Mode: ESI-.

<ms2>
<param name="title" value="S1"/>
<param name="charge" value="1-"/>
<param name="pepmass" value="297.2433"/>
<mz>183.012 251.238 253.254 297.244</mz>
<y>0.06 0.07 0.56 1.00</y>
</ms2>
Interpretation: The ion is C18H33O3-. Likely class: Fatty Acyls. (p = 1.00).
Peaks: 251.238 C17H31O- (loss of CH2O2); 253.254 C17H33O- (loss of CO2); 297.244 C18H33O3- precursor

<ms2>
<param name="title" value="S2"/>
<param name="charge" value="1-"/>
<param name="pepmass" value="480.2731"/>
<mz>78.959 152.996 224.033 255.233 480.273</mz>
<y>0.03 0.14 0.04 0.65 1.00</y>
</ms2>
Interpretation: Likely formula C22H44NO8P ([M-H]-, ion C22H43NO8P-). Likely class: Glycerophospholipids. (p = 0.99).
Chance of each structure for C22H44NO8P [M-H]-: CCCCCCCCCCCCCCCC(=O)OCC(O)COP(=O)(O)OCCNC=O (in silico) (0.10); CCCCCCCCCCCCCCCC(=O)OCC(COP(=O)(O)OCCN)OC=O (in silico) (0.07); none of these (0.83)
Peaks: 78.959 O3P-; 152.996 C3H6O5P-; 224.033 C6H11NO6P-; 255.233 C16H31O2-; 480.273 C22H43NO8P- precursor

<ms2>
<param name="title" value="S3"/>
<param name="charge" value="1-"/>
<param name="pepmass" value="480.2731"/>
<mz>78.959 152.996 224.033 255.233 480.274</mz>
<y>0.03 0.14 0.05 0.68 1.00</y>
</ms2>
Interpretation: Likely formula C22H44NO8P ([M-H]-, ion C22H43NO8P-). Likely class: Glycerophospholipids. (p = 0.99).
Chance of each structure for C22H44NO8P [M-H]-: CCCCCCCCCCCCCCCC(=O)OCC(O)COP(=O)(O)OCCNC=O (in silico) (0.10); CCCCCCCCCCCCCCCC(=O)OCC(COP(=O)(O)OCCN)OC=O (in silico) (0.07); none of these (0.83)
Peaks: 78.959 O3P-; 152.996 C3H6O5P-; 224.033 C6H11NO6P-; 255.233 C16H31O2-; 480.274 C22H43NO8P- precursor

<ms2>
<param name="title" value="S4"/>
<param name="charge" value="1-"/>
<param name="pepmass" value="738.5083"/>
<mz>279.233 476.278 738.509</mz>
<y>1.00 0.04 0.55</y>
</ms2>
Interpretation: Level 3: PE 18:2_18:2 | C41H74NO8P | [M-H]-.
Peaks: 279.233 C18H31O2-; 476.278 C23H43NO7P-; 738.509 C41H73NO8P- precursor

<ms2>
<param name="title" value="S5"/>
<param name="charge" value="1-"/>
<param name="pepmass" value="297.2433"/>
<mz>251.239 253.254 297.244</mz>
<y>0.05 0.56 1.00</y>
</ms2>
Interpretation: The ion is C18H33O3-. Likely class: Fatty Acyls. (p = 1.00).
Peaks: 251.239 C17H31O- (loss of CH2O2); 253.254 C17H33O- (loss of CO2); 297.244 C18H33O3- precursor

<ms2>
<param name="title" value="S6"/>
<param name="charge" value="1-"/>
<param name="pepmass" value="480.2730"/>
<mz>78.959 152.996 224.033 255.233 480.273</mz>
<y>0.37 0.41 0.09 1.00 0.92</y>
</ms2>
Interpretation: Likely formula C22H44NO8P ([M-H]-, ion C22H43NO8P-). Likely class: Glycerophospholipids. (p = 0.99).
Chance of each structure for C22H44NO8P [M-H]-: CCCCCCCCCCCCCCCC(=O)OCC(O)COP(=O)(O)OCCNC=O (in silico) (0.10); CCCCCCCCCCCCCCCC(=O)OCC(COP(=O)(O)OCCN)OC=O (in silico) (0.07); none of these (0.83)
Peaks: 78.959 O3P-; 152.996 C3H6O5P-; 224.033 C6H11NO6P-; 255.233 C16H31O2-; 480.273 C22H43NO8P- precursor

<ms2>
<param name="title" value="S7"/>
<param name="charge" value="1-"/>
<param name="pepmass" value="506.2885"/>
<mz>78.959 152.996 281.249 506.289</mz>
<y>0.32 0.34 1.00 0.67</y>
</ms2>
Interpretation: Likely formula C24H46NO8P ([M-H]-, ion C24H45NO8P-). Likely class: Glycerophospholipids. (p = 0.99).
Chance of each structure for C24H46NO8P [M-H]-: CCCCCCCCC=CCCCCCCCC(=O)OCC(O)COP(=O)(O)OCCNC=O (in silico) (0.13); CCCCCCCCC=CCCCCCCCC(=O)OCC(C)OP(=O)(O)OCC(N)C(=O)O (0.06); none of these (0.81)
Peaks: 78.959 O3P-; 152.996 C3H6O5P-; 281.249 C18H33O2-; 506.289 C24H45NO8P- precursor

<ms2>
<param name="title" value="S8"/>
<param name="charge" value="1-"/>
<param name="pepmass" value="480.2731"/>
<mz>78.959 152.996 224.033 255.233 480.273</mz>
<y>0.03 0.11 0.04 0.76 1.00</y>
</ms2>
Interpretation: Likely formula C22H44NO8P ([M-H]-, ion C22H43NO8P-). Likely class: Glycerophospholipids. (p = 0.99).
Chance of each structure for C22H44NO8P [M-H]-: CCCCCCCCCCCCCCCC(=O)OCC(O)COP(=O)(O)OCCNC=O (in silico) (0.10); CCCCCCCCCCCCCCCC(=O)OCC(COP(=O)(O)OCCN)OC=O (in silico) (0.07); none of these (0.83)
Peaks: 78.959 O3P-; 152.996 C3H6O5P-; 224.033 C6H11NO6P-; 255.233 C16H31O2-; 480.273 C22H43NO8P- precursor

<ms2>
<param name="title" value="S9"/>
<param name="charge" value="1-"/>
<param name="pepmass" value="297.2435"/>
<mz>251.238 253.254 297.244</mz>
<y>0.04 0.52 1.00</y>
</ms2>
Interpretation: The ion is C18H33O3-. Likely class: Fatty Acyls. (p = 1.00).
Peaks: 251.238 C17H31O- (loss of CH2O2); 253.254 C17H33O- (loss of CO2); 297.244 C18H33O3- precursor

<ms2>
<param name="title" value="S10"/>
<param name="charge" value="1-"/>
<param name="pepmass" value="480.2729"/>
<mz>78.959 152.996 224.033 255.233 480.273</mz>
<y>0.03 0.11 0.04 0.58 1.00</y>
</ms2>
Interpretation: Likely formula C22H44NO8P ([M-H]-, ion C22H43NO8P-). Likely class: Glycerophospholipids. (p = 0.99).
Chance of each structure for C22H44NO8P [M-H]-: CCCCCCCCCCCCCCCC(=O)OCC(O)COP(=O)(O)OCCNC=O (in silico) (0.10); CCCCCCCCCCCCCCCC(=O)OCC(COP(=O)(O)OCCN)OC=O (in silico) (0.07); none of these (0.83)
Peaks: 78.959 O3P-; 152.996 C3H6O5P-; 224.033 C6H11NO6P-; 255.233 C16H31O2-; 480.273 C22H43NO8P- precursor

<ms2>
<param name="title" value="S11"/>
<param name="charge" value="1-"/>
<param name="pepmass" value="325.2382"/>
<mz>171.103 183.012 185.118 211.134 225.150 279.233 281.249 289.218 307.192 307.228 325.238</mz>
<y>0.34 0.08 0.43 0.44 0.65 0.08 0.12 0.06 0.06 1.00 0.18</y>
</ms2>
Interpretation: The ion is C19H33O4-. (p = 1.00).
Peaks: 171.103 C9H15O3-; 185.118 C10H17O3-; 211.134 C12H19O3-; 225.150 C13H21O3-; 279.233 C18H31O2- (loss of CH2O2); 281.249 C18H33O2- (loss of CO2); 289.218 C19H29O2- (loss of 2 H2O); 307.228 C19H31O3- (loss of H2O); 325.238 C19H33O4- precursor

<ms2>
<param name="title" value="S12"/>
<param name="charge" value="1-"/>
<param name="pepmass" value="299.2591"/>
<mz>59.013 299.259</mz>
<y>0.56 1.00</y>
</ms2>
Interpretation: The ion is C18H35O3-. (p = 0.97).
Peaks: 59.013 C2H3O2-; 299.259 C18H35O3- precursor

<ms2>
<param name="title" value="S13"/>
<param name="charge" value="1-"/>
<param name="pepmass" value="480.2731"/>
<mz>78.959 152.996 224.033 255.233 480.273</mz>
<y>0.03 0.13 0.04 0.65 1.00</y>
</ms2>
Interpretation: Likely formula C22H44NO8P ([M-H]-, ion C22H43NO8P-). Likely class: Glycerophospholipids. (p = 0.99).
Chance of each structure for C22H44NO8P [M-H]-: CCCCCCCCCCCCCCCC(=O)OCC(O)COP(=O)(O)OCCNC=O (in silico) (0.10); CCCCCCCCCCCCCCCC(=O)OCC(COP(=O)(O)OCCN)OC=O (in silico) (0.07); none of these (0.83)
Peaks: 78.959 O3P-; 152.996 C3H6O5P-; 224.033 C6H11NO6P-; 255.233 C16H31O2-; 480.273 C22H43NO8P- precursor

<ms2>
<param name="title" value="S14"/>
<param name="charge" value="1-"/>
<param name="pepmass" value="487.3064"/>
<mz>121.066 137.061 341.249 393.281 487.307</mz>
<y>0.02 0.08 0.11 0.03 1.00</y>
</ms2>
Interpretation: The ion is C29H43O6-. (p = 0.99).
Chance of each structure for C29H44O6 [M-H]-: antcin K, C=C(CCC(C)C1CCC2C3=C(C(=O)CC21C)C1(C)CCC(O)C(C)(O)C1CC3O)C(C)C(=O)O (0.13); none of these (0.87)
Peaks: 121.066 C8H9O-; 137.061 C8H9O2-; 341.249 C23H33O2-; 393.281 C27H37O2- (loss of C2H6O4); 487.307 C29H43O6- precursor

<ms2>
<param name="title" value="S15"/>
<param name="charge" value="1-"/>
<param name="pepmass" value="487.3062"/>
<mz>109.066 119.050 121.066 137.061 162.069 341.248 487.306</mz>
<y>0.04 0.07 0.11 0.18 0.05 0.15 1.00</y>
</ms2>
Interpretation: The ion is C29H43O6-. (p = 0.99).
Peaks: 109.066 C7H9O-; 119.050 C8H7O-; 121.066 C8H9O-; 137.061 C8H9O2-; 162.069 C10H10O2-•; 341.248 C23H33O2-; 487.306 C29H43O6- precursor

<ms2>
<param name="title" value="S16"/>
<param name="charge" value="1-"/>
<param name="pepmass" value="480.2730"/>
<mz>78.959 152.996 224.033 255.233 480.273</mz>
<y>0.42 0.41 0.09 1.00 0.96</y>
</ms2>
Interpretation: Likely formula C22H44NO8P ([M-H]-, ion C22H43NO8P-). Likely class: Glycerophospholipids. (p = 0.99).
Chance of each structure for C22H44NO8P [M-H]-: CCCCCCCCCCCCCCCC(=O)OCC(O)COP(=O)(O)OCCNC=O (in silico) (0.10); CCCCCCCCCCCCCCCC(=O)OCC(COP(=O)(O)OCCN)OC=O (in silico) (0.07); none of these (0.83)
Peaks: 78.959 O3P-; 152.996 C3H6O5P-; 224.033 C6H11NO6P-; 255.233 C16H31O2-; 480.273 C22H43NO8P- precursor

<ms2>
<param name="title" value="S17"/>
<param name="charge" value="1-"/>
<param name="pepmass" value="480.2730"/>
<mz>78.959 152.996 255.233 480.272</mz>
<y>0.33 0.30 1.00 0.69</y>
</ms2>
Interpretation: Likely formula C22H44NO8P ([M-H]-, ion C22H43NO8P-). Likely class: Glycerophospholipids. (p = 0.99).
Chance of each structure for C22H44NO8P [M-H]-: CCCCCCCCCCCCCCCC(=O)OCC(O)COP(=O)(O)OCCNC=O (in silico) (0.10); CCCCCCCCCCCCCCCC(=O)OCC(COP(=O)(O)OCCN)OC=O (in silico) (0.07); none of these (0.83)
Peaks: 78.959 O3P-; 152.996 C3H6O5P-; 255.233 C16H31O2-; 480.272 C22H43NO8P- precursor

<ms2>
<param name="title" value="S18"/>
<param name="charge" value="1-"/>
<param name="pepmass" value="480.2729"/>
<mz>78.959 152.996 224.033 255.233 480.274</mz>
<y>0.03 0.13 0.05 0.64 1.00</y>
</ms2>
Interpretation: Likely formula C22H44NO8P ([M-H]-, ion C22H43NO8P-). Likely class: Glycerophospholipids. (p = 0.99).
Chance of each structure for C22H44NO8P [M-H]-: CCCCCCCCCCCCCCCC(=O)OCC(O)COP(=O)(O)OCCNC=O (in silico) (0.10); CCCCCCCCCCCCCCCC(=O)OCC(COP(=O)(O)OCCN)OC=O (in silico) (0.07); none of these (0.83)
Peaks: 78.959 O3P-; 152.996 C3H6O5P-; 224.033 C6H11NO6P-; 255.233 C16H31O2-; 480.274 C22H43NO8P- precursor

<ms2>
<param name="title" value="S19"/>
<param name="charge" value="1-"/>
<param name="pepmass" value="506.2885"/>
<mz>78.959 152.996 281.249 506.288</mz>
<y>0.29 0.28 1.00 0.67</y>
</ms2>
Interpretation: Likely formula C24H46NO8P ([M-H]-, ion C24H45NO8P-). Likely class: Glycerophospholipids. (p = 0.99).
Chance of each structure for C24H46NO8P [M-H]-: CCCCCCCCC=CCCCCCCCC(=O)OCC(O)COP(=O)(O)OCCNC=O (in silico) (0.13); CCCCCCCCC=CCCCCCCCC(=O)OCC(C)OP(=O)(O)OCC(N)C(=O)O (0.06); none of these (0.81)
Peaks: 78.959 O3P-; 152.996 C3H6O5P-; 281.249 C18H33O2-; 506.288 C24H45NO8P- precursor

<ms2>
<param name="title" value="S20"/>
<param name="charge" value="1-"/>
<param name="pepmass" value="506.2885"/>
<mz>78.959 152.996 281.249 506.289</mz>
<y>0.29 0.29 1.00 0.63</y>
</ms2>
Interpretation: Likely formula C24H46NO8P ([M-H]-, ion C24H45NO8P-). Likely class: Glycerophospholipids. (p = 0.99).
Chance of each structure for C24H46NO8P [M-H]-: CCCCCCCCC=CCCCCCCCC(=O)OCC(O)COP(=O)(O)OCCNC=O (in silico) (0.13); CCCCCCCCC=CCCCCCCCC(=O)OCC(C)OP(=O)(O)OCC(N)C(=O)O (0.06); none of these (0.81)
Peaks: 78.959 O3P-; 152.996 C3H6O5P-; 281.249 C18H33O2-; 506.289 C24H45NO8P- precursor

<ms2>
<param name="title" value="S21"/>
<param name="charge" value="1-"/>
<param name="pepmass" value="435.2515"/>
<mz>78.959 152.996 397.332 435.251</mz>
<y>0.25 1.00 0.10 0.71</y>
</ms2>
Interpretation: Lipid LPA 18:1 (C21H41O7P, [M-H]-); chains and positions are not fixed. (p = 1.00).
Peaks: 78.959 O3P-; 152.996 C3H6O5P-; 435.251 C21H40O7P- precursor

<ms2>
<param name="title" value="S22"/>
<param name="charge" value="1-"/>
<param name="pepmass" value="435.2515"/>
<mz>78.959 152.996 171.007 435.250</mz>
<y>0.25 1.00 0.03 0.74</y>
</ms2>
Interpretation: Likely formula C21H41O7P ([M-H]-, ion C21H40O7P-). Likely class: Glycerophospholipids. (p = 1.00).
Peaks: 78.959 O3P-; 152.996 C3H6O5P-; 435.250 C21H40O7P- precursor
